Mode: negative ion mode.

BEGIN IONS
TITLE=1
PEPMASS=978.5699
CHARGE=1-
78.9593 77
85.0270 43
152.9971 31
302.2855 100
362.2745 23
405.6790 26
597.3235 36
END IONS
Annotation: The ion is C50H84F3NO12P-. Another ion of the same compound would help confirm this. (p = 0.92). tR 16.6 min. Energy setting: 40.
Peak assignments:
  302.2855: C21H36N-
  85.0270: C2H4F3-
  78.9593: O3P-

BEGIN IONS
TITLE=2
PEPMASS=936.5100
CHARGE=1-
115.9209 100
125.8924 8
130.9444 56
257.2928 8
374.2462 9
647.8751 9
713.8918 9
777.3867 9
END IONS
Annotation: Unassigned. tR 16.6 min. Energy setting: 40.

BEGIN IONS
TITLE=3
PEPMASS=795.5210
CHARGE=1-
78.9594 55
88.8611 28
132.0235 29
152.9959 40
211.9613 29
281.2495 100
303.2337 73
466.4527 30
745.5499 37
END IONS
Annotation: PG 18:1_20:4, C44H77O10P, [M-H]-; phosphatidylglycerol (or its isomer BMP) by its class-specific fragments. Chain lengths come from the fragments; sn-positions and double-bond positions are open. tR 16.6 min. Energy setting: 40.
Peak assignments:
  303.2337: C20H31O2-
  281.2495: C18H33O2-
  152.9959: C3H6O5P-
  78.9594: O3P-

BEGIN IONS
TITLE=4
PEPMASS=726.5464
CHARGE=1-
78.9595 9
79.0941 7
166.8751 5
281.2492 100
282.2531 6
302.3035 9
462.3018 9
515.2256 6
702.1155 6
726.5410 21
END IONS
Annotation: [M-H]- of PE O-36:3, C41H78NO7P. (p = 0.94). tR 16.7 min. Energy setting: 40.
Peak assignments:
  726.5410: C41H77NO7P- precursor
  462.3018: C23H45NO6P-
  281.2492: C18H33O2-
  78.9595: O3P-

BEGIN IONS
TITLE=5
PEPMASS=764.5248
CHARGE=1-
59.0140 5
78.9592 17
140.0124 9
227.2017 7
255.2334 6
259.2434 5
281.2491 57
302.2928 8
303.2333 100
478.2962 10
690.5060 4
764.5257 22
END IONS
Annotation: phosphatidylethanolamine; PE 18:1_20:4; C43H76NO8P; [M-H]-. Double-bond positions are not determined. tR 16.7 min. Energy setting: 40.
Peak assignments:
  764.5257: C43H75NO8P- precursor
  478.2962: C23H45NO7P-
  303.2333: C20H31O2-
  281.2491: C18H33O2-
  259.2434: C19H31-
  255.2334: C16H31O2-
  227.2017: C14H27O2-
  140.0124: C2H7NO4P-
  78.9592: O3P-
  59.0140: C2H3O2-

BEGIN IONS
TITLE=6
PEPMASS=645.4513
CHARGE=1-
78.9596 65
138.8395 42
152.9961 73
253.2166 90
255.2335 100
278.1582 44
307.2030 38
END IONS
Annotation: Head-group and chain ions give phosphatidic acid: PA 16:0_16:1, C35H67O8P, [M-H]-. tR 16.7 min. Energy setting: 40.
Peak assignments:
  255.2335: C16H31O2-
  152.9961: C3H6O5P-
  78.9596: O3P-

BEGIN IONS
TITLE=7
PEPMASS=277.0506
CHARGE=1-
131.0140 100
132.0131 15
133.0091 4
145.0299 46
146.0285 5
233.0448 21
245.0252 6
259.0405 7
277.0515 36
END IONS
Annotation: Ion C9H13N2O6S-; neutral C9H14N2O6S, RDBE 4; structure open. tR 16.8 min. Energy setting: 40.
Peak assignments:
  277.0515: C9H13N2O6S- precursor
  259.0405: C9H11N2O5S- (loss of H2O)
  245.0252: C8H9N2O5S- (loss of CH4O)
  146.0285: C5H8NO2S-
  145.0299: C9H5O2-
  133.0091: C3H5N2O2S-
  132.0131: C4H6NO2S-

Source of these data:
Organism: Mus musculus
Acquired on: Thermo Q Exactive HF hybrid Orbitrap
This injection: strain: FVB129 (wild-type control for FMR1); material: anterior cingulate cortex; genotype: wild type; chromatography: Reversed phase; Thermo Hypersil GOLD aQ (100 x 2.1mm,1.9um); sample source: Anterior Cingulate Cortex; treatment: WT
Project: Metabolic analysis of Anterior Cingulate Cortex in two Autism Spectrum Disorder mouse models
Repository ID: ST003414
